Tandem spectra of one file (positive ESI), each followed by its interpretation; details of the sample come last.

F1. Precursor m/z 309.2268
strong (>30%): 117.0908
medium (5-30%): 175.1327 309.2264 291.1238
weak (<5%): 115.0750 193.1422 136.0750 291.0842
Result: Likely formula C15H32O6 ([M+H]+, ion C15H33O6+). Class: Organooxygen compounds. Estimated probability 0.98. Retention 275 s.
Possible structures for C15H32O6 [M+H]+ (probability): PPG (5), CC(O)COC(C)COC(C)COC(C)COC(C)CO, p=20%; OCCCOCCCOCCCOCCCOCCCO, p=10%; CC(O)COCC(C)OC(C)COCC(C)OC(C)CO, p=8%; CC(O)COC(C)COCC(C)OCC(C)OCC(C)O, p=5%; CC(O)COCC(C)OCC(C)OCC(C)OCC(C)O (in silico), p=3%; other, p=54%

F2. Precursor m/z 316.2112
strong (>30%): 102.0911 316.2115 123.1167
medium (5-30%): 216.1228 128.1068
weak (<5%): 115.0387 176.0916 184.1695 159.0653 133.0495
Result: Likely formula C16H29NO5 ([M+H]+, ion C16H30NO5+). Class: Fatty Acyls. Estimated probability 0.89. Retention 277 s.
Possible structures for C16H29NO5 [M+H]+ (probability): COC(=O)CCC(=O)OCCN1C(C)(C)CC(O)CC1(C)C, p=11%; CC1(C)CC(OC(=O)CCCC(=O)O)CC(C)(C)N1CCO (in silico), p=3%; COC(=O)CCC(=O)OC1CC(C)(C)N(CCO)C(C)(C)C1 (in silico), p=3%; other, p=83%

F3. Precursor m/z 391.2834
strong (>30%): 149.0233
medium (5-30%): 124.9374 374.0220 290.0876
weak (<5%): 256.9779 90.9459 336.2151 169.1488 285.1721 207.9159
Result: The ion is C24H39O4+. Class: Benzene and substituted derivatives. Estimated probability 0.92. Retention 280 s.
Possible structures for C24H38O4 [M+H]+ (probability): Diisooctyl phthalate, CC(C)CCCCCOC(=O)c1ccccc1C(=O)OCCCCCC(C)C, p=6%; Dioctyl Phthalate, CCCCCCCCOC(=O)c1ccccc1C(=O)OCCCCCCCC, p=6%; Di-n-2-propylpentylphthalate, CCCC(CCC)COC(=O)c1ccccc1C(=O)OCC(CCC)CCC, p=4%; other, p=84%

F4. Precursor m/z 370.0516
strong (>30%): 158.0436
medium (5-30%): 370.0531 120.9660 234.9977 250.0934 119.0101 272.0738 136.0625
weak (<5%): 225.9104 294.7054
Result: Neutral formula C10H14N5O7P ([M+Na]+); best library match adenosine 5'-monophosphate, SMILES Nc1ncnc2c1ncn2C1OC(COP(=O)(O)O)C(O)C1O. Class: Purine nucleotides. Retention 287 s.

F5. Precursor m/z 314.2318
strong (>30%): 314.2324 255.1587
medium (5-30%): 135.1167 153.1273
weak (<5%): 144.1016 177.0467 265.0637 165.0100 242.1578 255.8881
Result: The ion is C17H32NO4+. Class: Fatty Acyls. Estimated probability 0.98. Retention 341 s.

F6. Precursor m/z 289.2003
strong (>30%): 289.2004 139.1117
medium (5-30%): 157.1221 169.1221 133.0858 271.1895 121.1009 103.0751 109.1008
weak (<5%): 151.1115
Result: Fragment formulas: 169.1221 C10H17O2+, 157.1221 C9H17O2+, 139.1117 C9H15O+, 133.0858 C6H13O3+. The ion is C15H29O5+. Estimated probability 0.98. Retention 373 s.

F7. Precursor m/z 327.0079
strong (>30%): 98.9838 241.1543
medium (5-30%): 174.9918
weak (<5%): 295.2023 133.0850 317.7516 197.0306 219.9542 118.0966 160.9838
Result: The ion is C9H19Cl3O4P+. Class: Organic phosphoric acids and derivatives. Estimated probability 0.98. Retention 469 s.
Possible structures for C9H18Cl3O4P [M+H]+ (probability): Tris(1-chloro-2-propyl)phosphate, CC(CCl)OP(=O)(OC(C)CCl)OC(C)CCl, p=23%; Tris(2-chloropropyl) phosphate, CC(Cl)COP(=O)(OCC(C)Cl)OCC(C)Cl, p=11%; other, p=66%

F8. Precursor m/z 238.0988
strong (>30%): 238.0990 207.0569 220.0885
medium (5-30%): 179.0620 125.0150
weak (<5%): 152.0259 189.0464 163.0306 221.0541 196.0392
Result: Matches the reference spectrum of Ketamine. Formula C13H16ClNO, ion [M+H]+, structure CNC1(c2ccccc2Cl)CCCCC1=O. Stereochemistry is not determined. Belongs to Benzenoids / Benzene and substituted derivatives. Retention 511 s.

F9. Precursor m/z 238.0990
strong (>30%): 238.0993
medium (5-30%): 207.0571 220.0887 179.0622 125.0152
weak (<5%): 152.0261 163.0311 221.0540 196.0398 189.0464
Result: Ketamine, C13H16ClNO, [M+H]+, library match (level 2). SMILES N(C)C1(c2ccccc2Cl)CCCCC1=O Isomers are not excluded. Belongs to Benzene and substituted derivatives. Retention 574 s.

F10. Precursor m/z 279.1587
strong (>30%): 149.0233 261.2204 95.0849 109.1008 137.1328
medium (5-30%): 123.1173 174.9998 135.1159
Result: Assigned ions: 149.0233 C8H5O3+, 95.0849 C7H11+. Likely formula C16H22O4 ([M+H]+, ion C16H23O4+). Class: Benzene and substituted derivatives. Estimated probability 0.96. Retention 627 s.
Possible structures for C16H22O4 [M+H]+ (probability): Dibutyl phthalate, CCCCOC(=O)c1ccccc1C(=O)OCCCC, p=30%; Diisobutyl phthalate, CC(C)COC(=O)c1ccccc1C(=O)OCC(C)C, p=5%; other, p=65%

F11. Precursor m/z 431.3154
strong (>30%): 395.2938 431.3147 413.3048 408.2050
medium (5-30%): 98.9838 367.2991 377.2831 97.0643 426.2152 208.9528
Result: CC(CCCC(C)C1CCC2C3C(O)CC4=CC(=O)CCC4(C)C3CCC12C)C(=O)O or a close isomer (C27H42O4, [M+H]+). Class: Steroids and steroid derivatives. Estimated probability 0.91. Retention 676 s.
Possible structures for C27H42O4 [M+H]+ (probability): CC(CCCC(C)C1CCC2C3C(O)CC4=CC(=O)CCC4(C)C3CCC12C)C(=O)O, p=41%; CC(CCCC(C)C1C(O)CC2C3CC=C4CC(=O)CCC4(C)C3CCC21C)C(=O)O, p=3%; other, p=56%

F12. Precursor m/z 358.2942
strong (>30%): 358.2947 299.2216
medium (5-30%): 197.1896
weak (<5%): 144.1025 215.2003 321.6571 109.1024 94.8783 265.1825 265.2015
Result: Fragments: 299.2216 C17H31O4+, 197.1896 C13H25O+. The ion is C20H40NO4+. Class: Fatty Acyls. Estimated probability 0.99. Retention 679 s.

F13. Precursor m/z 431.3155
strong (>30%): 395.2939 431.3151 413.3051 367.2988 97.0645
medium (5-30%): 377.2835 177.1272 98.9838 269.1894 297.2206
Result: Losses: H2O (water) to 413.3051, H4O2 (two waters) to 395.2939. Level 3: C27H42O4 | [M+H]+ | CC(CCCC(C)C1CCC2C3C(O)CC4=CC(=O)CCC4(C)C3CCC12C)C(=O)O or isomer. (Lipids and lipid-like molecules > Steroids and steroid derivatives). Retention 737 s.

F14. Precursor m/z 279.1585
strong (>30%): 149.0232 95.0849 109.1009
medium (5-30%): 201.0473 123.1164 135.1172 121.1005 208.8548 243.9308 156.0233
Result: Likely formula C16H22O4 ([M+H]+, ion C16H23O4+). Class: Benzene and substituted derivatives. Estimated probability 0.95. Retention 762 s.
Possible structures for C16H22O4 [M+H]+ (probability): Dibutyl phthalate, CCCCOC(=O)c1ccccc1C(=O)OCCCC, p=30%; Diisobutyl phthalate, CC(C)COC(=O)c1ccccc1C(=O)OCC(C)C, p=5%; other, p=65%

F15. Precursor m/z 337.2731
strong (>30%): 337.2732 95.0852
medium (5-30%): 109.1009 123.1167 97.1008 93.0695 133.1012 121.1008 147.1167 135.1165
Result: The ion is C21H37O3+. Estimated probability 1.00. Retention 775 s.

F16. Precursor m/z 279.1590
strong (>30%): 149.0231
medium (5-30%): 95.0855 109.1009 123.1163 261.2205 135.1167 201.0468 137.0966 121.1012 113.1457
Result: Likely formula C16H22O4 ([M+H]+, ion C16H23O4+). Class: Benzene and substituted derivatives. Estimated probability 0.98. Retention 821 s.
Possible structures for C16H22O4 [M+H]+ (probability): Dibutyl phthalate, CCCCOC(=O)c1ccccc1C(=O)OCCCC, p=30%; Diisobutyl phthalate, CC(C)COC(=O)c1ccccc1C(=O)OCC(C)C, p=5%; other, p=65%

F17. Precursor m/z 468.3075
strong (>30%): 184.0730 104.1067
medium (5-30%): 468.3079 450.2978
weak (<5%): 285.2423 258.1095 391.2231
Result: Lipid: LPC 14:0 (C22H46NO7P, [M+H]+). Retention 830 s.

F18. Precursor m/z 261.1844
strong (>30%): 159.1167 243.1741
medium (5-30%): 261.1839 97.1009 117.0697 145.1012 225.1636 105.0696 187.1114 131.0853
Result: The ion is C17H25O2+. Estimated probability 0.99. Retention 900 s.

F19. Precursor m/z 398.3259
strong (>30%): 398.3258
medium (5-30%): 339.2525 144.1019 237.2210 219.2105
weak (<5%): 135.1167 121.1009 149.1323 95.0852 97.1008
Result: The ion is C23H44NO4+. Class: Fatty Acyls. Estimated probability 1.00. Retention 934 s.

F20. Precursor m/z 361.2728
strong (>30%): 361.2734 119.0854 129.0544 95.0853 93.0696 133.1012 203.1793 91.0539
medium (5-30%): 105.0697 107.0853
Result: Main product ions: 129.0544 C6H9O3+, 119.0854 C9H11+, 95.0853 C7H11+. The ion is C23H37O3+. Estimated probability 1.00. Retention 958 s.

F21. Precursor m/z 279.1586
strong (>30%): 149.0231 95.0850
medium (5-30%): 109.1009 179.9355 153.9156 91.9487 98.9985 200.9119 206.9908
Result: Likely formula C16H22O4 ([M+H]+, ion C16H23O4+). Class: Benzene and substituted derivatives. Estimated probability 0.95. Retention 1087 s.
Possible structures for C16H22O4 [M+H]+ (probability): Dibutyl phthalate, CCCCOC(=O)c1ccccc1C(=O)OCCCC, p=30%; Diisobutyl phthalate, CC(C)COC(=O)c1ccccc1C(=O)OCC(C)C, p=4%; Octyl hydrogen phthalate, CCCCCCCCOC(=O)c1ccccc1C(=O)O, p=3%; other, p=63%

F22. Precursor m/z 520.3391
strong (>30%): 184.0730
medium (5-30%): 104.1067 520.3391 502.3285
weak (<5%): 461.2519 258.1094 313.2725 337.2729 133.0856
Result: Lipid: LPC 18:2 (C26H50NO7P, [M+H]+). Retention 1119 s.

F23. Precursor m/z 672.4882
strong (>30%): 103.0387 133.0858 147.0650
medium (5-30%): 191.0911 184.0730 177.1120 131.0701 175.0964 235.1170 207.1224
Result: Likely formula C33H66O12 ([M+NH4]+, ion C33H70NO12+). Class: Carboxylic acids and derivatives. Estimated probability 0.98. Retention 1123 s.
Possible structures for C33H66O12 [M+NH4]+ (probability): CCCCCCCCCCCCCOCCOCCOCCOCCOCCOCCOCCOCCOCCOCC(=O)O, p=19%; CCCCCCCCCCCCCOC(=O)COCCOCCOCCOCCOCCOCCOCCOCCOCCO (in silico), p=4%; other, p=77%

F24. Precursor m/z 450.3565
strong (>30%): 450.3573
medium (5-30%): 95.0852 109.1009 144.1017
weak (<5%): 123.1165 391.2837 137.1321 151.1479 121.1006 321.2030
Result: The ion is C27H48NO4+. Estimated probability 1.00. Retention 1164 s.

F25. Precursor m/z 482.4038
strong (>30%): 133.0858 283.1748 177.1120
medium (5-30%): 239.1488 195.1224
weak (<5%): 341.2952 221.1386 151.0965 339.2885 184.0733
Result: Fragment formulas: 283.1748 C12H27O7+, 239.1488 C10H23O6+, 195.1224 C8H19O5+. Likely formula C25H52O7 ([M+NH4]+, ion C25H56NO7+). Class: Organooxygen compounds. Estimated probability 0.90. Retention 1217 s.
Possible structures for C25H52O7 [M+NH4]+ (probability): CCCCCCCCCCCCCOCCOCCOCCOCCOCCOCCO, p=24%; CCCCCCCCCCCC(C)OCCOCCOCCOCCOCCOCCO (in silico), p=8%; other, p=68%

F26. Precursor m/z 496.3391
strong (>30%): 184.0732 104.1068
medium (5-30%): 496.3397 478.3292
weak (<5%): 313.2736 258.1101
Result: Peaks explained: 478.3292 C24H49NO6P+, 184.0732 C5H15NO4P+, 104.1068 C5H14NO+. lysophosphatidylcholine; LPC 16:0; C24H50NO7P; [M+H]+. The spectrum gives chain length, not branching or attachment site. Retention 1255 s.

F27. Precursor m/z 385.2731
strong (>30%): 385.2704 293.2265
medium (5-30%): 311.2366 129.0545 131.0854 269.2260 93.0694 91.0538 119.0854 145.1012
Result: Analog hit: Dehydroeburicoic acid | C=C(CCC(C(=O)O)C1CCC2(C)C3=CCC4C(C)(CCC(O)C4(C)C)C3=CCC12C)C(C)C | [M+H]+ | delta -84.0939 | -C6H12. That gives C25H36O3 ([M+H]+). The scaffold is a hypothesis. Retention 1257 s.

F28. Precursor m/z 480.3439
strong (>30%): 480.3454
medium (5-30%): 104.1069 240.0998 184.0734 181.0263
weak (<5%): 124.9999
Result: LPC O-16:1, C24H50NO6P, [M+H]+ (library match). (ether lysophosphatidylcholine). Retention 1280 s.

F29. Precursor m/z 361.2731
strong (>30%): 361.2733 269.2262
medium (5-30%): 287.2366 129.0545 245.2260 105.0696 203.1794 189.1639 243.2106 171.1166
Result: The ion is C23H37O3+. Estimated probability 1.00. Retention 1282 s.

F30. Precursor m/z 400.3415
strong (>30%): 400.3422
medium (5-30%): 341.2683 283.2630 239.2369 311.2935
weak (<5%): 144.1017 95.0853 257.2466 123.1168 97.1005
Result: The ion is C23H46NO4+. Estimated probability 1.00. Retention 1285 s.

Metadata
Source: Papio anubis
Acquired on: LTQ Orbitrap Velos (Thermo Scientific)
Material: fetal cardiac tissue
Study: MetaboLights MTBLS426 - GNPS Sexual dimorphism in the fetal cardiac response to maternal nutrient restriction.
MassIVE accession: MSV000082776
